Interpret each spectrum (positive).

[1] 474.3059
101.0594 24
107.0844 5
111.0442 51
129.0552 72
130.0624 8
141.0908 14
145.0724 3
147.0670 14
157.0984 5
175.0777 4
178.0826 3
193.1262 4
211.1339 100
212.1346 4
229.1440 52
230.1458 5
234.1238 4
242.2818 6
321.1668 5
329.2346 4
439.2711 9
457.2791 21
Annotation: Composition C24H44NO8+; not identified further. RT 6.3 min.

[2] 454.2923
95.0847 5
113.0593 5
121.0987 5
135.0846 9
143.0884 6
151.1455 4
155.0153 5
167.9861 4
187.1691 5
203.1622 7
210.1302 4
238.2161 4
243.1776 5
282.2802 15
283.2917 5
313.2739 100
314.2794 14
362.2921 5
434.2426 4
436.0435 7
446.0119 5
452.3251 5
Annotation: Fragments are those of a lysophosphatidylethanolamine. Mass fits LPE 16:0, C21H44NO7P, as [M+H]+. RT 6.0 min.

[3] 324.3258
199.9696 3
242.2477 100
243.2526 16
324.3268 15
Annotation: Likely formula C21H41NO ([M+H]+, ion C21H42NO+). RT 8.0 min.
Ranked candidates for C21H41NO [M+H]+: CCCCCCCCCCCCCCC(=O)NC1CCCCC1 (in silico), p=0.23 | not listed, p=0.77

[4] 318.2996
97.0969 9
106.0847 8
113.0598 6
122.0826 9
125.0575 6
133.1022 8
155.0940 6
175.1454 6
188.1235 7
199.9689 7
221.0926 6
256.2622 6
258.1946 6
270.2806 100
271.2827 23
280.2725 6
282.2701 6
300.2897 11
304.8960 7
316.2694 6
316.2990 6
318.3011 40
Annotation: Composition C18H40NO3+; not identified further. RT 5.6 min.

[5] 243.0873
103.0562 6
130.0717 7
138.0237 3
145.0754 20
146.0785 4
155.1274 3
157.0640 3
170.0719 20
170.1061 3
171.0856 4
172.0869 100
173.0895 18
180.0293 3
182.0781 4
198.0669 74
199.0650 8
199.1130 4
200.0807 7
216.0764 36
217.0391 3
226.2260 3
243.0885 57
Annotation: Formula C12H10N4O2, ion [M+H]+. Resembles lumichrome (Cc1cc2nc3nc(O)nc(O)c3nc2cc1C) but not peak for peak; possibly an isomer. Compound class: Organoheterocyclic compounds > Pteridines and derivatives. RT 3.4 min.

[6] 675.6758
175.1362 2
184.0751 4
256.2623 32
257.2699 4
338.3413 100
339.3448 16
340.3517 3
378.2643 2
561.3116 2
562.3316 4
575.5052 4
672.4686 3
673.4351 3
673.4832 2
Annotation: Composition C44H87N2O2+; not identified further. RT 8.3 min.

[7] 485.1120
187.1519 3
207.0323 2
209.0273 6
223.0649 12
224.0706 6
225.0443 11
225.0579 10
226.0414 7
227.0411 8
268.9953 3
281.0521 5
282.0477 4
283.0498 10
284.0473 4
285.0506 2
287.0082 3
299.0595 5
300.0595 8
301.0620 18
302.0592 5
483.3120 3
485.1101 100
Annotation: Not annotated. RT 7.2 min.

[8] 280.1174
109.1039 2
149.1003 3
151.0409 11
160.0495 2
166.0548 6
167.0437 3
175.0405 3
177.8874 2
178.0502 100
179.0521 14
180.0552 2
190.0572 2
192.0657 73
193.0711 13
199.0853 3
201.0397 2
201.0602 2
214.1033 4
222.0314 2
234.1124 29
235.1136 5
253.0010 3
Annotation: Likely formula C14H17NO5 ([M+H]+, ion C14H18NO5+). Class: Carboxylic acids and derivatives. RT 3.6 min.
Ranked candidates for C14H17NO5 [M+H]+: CC(C)CC(C(=O)O)N1Cc2c(O)cc(O)cc2C1=O (in silico), p=0.22 | not listed, p=0.78

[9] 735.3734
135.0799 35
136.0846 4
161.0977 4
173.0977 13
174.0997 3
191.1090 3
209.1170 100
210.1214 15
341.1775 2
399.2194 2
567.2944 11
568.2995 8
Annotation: Likely formula C42H54O11 ([M+H]+, ion C42H55O11+). Class: Benzene and substituted derivatives. RT 5.1 min.
Ranked candidates for C42H54O11 [M+H]+: CC(C)(c1ccc(OCC(O)CO)cc1)c1ccc(OCC(O)COCC(O)COc2ccc(C(C)(C)c3ccc(OCC(O)CO)cc3)cc2)cc1 (in silico), p=0.20 | CC(C)(c1ccc(OCC(O)CO)cc1)c1ccc(OCC(O)COC(CO)COc2ccc(C(C)(C)c3ccc(OCC(O)CO)cc3)cc2)cc1, p=0.12 | not listed, p=0.68

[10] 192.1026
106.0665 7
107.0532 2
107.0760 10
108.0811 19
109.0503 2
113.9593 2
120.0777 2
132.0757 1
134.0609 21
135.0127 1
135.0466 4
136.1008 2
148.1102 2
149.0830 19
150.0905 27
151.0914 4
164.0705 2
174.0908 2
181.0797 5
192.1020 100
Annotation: Composition C11H14NO2+; not identified further. Class: Pyridines and derivatives. RT 2.4 min.

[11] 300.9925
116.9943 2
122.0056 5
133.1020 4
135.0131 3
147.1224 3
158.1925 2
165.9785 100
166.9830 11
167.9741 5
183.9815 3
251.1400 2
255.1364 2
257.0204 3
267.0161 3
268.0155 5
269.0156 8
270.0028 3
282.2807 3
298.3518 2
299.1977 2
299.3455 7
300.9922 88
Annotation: Likely formula C14H8N2S3 ([M+H]+, ion C14H9N2S3+). RT 6.4 min.

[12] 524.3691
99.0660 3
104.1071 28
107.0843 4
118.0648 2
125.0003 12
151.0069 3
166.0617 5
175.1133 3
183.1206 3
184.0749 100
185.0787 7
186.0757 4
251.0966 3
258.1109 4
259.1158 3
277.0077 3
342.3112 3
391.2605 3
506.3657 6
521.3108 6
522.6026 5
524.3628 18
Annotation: Fragments are those of a lysophosphatidylcholine. Mass fits LPC 18:0, C26H54NO7P, as [M+H]+. RT 6.6 min.

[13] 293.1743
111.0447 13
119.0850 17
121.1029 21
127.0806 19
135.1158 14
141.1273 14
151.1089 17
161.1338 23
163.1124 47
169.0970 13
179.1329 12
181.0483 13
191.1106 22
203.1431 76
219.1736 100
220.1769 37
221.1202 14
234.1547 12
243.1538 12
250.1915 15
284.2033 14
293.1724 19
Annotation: Composition C17H25O4+; not identified further. RT 5.8 min.

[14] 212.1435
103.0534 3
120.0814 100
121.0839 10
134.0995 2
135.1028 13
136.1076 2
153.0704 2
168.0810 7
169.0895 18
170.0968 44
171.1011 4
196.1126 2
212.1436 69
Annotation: Composition C15H18N+; not identified further. Class: Benzene and substituted derivatives. RT 6.5 min.

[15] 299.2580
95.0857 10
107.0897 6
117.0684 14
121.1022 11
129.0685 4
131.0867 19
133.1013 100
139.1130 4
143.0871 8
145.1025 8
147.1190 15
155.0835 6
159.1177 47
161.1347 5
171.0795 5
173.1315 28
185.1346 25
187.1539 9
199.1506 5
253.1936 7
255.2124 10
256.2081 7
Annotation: Composition C18H35O3+; not identified further. RT 6.6 min.

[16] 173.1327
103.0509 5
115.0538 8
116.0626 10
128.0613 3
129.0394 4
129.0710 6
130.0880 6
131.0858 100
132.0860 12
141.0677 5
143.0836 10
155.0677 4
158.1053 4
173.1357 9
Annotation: Composition C13H17+; not identified further. RT 6.6 min.
Ranked candidates for C13H18O [M+H-H2O]+: 4-(4-propan-2-ylphenyl)but-3-en-2-ol, CC(O)C=Cc1ccc(C(C)C)cc1, p=0.06 | 2-(5,6,7,8-tetrahydronaphthalen-2-yl)propan-2-ol, CC(C)(O)c1ccc2c(c1)CCCC2, p=0.05 | not listed, p=0.89

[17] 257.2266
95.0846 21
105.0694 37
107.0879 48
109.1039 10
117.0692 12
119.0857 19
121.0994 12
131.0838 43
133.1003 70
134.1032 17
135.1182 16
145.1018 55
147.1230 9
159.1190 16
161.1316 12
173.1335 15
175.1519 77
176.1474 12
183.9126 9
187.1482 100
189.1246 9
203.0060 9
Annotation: Composition C19H29+; not identified further. RT 7.1 min.

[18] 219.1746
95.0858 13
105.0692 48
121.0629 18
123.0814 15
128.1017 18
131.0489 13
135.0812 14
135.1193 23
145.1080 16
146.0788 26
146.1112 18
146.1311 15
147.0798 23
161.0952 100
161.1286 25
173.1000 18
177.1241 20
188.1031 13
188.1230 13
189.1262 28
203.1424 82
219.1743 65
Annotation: Composition C15H23O+; not identified further. RT 6.2 min.
Ranked candidates for C15H22O [M+H]+: 8-Hydroxycalamenene, Cc1cc(O)c2c(c1)C(C(C)C)CCC2C, p=0.06 | 3,4,4a,8,8-pentamethyl-6,7-dihydro-5H-naphthalen-2-one, CC1=C(C)C2(C)CCCC(C)(C)C2=CC1=O, p=0.06 | CC1=CC(=O)C=C2CC(C(C)C)CCC12C, p=0.06 | not listed, p=0.82

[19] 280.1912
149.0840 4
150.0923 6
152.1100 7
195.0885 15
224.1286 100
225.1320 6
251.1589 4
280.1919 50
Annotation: Likely formula C16H25NO3 ([M+H]+, ion C16H26NO3+). RT 6.0 min.

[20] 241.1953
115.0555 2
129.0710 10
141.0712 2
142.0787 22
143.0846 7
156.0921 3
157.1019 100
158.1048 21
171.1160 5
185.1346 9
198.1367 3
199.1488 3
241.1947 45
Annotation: Composition C18H25+; not identified further. RT 6.7 min.

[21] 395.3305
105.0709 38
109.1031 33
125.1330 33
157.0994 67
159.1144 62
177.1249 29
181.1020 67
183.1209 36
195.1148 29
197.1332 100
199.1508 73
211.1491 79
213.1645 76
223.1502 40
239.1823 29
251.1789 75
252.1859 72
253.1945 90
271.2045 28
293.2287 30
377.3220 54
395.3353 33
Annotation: Composition C28H43O+; not identified further. RT 7.2 min.
Ranked candidates for C28H42O [M+H]+: dehydroergosterol, CC(C)C(C)C=CC(C)C1CCC2C3=CC=C4CC(O)CCC4(C)C3=CCC21C, p=0.09 | CC(C)=C(C)C=CC(C)C1CCC2C3=CC=C4CC(O)CCC4(C)C3CCC21C, p=0.07 | ergosta-5,7,22,24(28)-tetraen-3beta-ol, C=C(C=CC(C)C1CCC2C3=CC=C4CC(O)CCC4(C)C3CCC21C)C(C)C, p=0.06 | not listed, p=0.78

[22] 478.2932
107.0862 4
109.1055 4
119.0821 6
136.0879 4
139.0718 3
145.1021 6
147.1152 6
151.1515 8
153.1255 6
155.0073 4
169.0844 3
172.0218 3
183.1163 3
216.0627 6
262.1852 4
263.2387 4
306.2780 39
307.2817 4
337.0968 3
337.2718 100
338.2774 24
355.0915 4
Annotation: lysophosphatidylethanolamine; LPE 18:2; C23H44NO7P; [M+H]+. Double-bond position and branching are not determined. RT 5.8 min.

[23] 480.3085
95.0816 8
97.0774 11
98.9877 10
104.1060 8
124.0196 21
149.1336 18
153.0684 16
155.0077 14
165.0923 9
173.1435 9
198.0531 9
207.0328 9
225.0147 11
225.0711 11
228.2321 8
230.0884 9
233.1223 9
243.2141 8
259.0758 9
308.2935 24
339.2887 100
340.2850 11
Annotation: Level 3: LPE 18:1 | C23H46NO7P | [M+H]+. Double-bond position and branching are not determined. RT 6.1 min.

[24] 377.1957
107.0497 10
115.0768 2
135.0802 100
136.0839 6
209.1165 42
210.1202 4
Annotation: Bisphenol A bis(2,3-dihydroxypropyl) ether, C21H28O6, [M+H]+, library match (level 2). SMILES C(O)C(O)COc1ccc(C(C)(C)c2ccc(OCC(O)CO)cc2)cc1. Compound class: Benzenoids / Benzene and substituted derivatives. RT 4.0 min.

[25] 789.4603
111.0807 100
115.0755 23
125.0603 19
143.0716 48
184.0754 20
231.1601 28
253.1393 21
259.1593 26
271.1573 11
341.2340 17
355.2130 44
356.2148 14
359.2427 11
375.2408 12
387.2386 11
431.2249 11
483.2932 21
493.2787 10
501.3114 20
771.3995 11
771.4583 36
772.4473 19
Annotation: Unassigned. RT 4.2 min.

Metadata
Organism: Trachymyrmex septentrionalis fungus garden (with Leucoagaricus fungus)
Mass spectrometer: maXis
Sample metadata: extract: dichloromethane-methanol 2:1; setting: Georgia (colony collection site); latitude and longitude as deposited: 33.08 N, 81.77 W; method: UPLC C18 reversed phase, maXis Q-TOF, ESI positive; material: fungus garden; health: healthy
Study: Fungus-growing T. septentrionalis Gardens Extracts LC-MS/MS
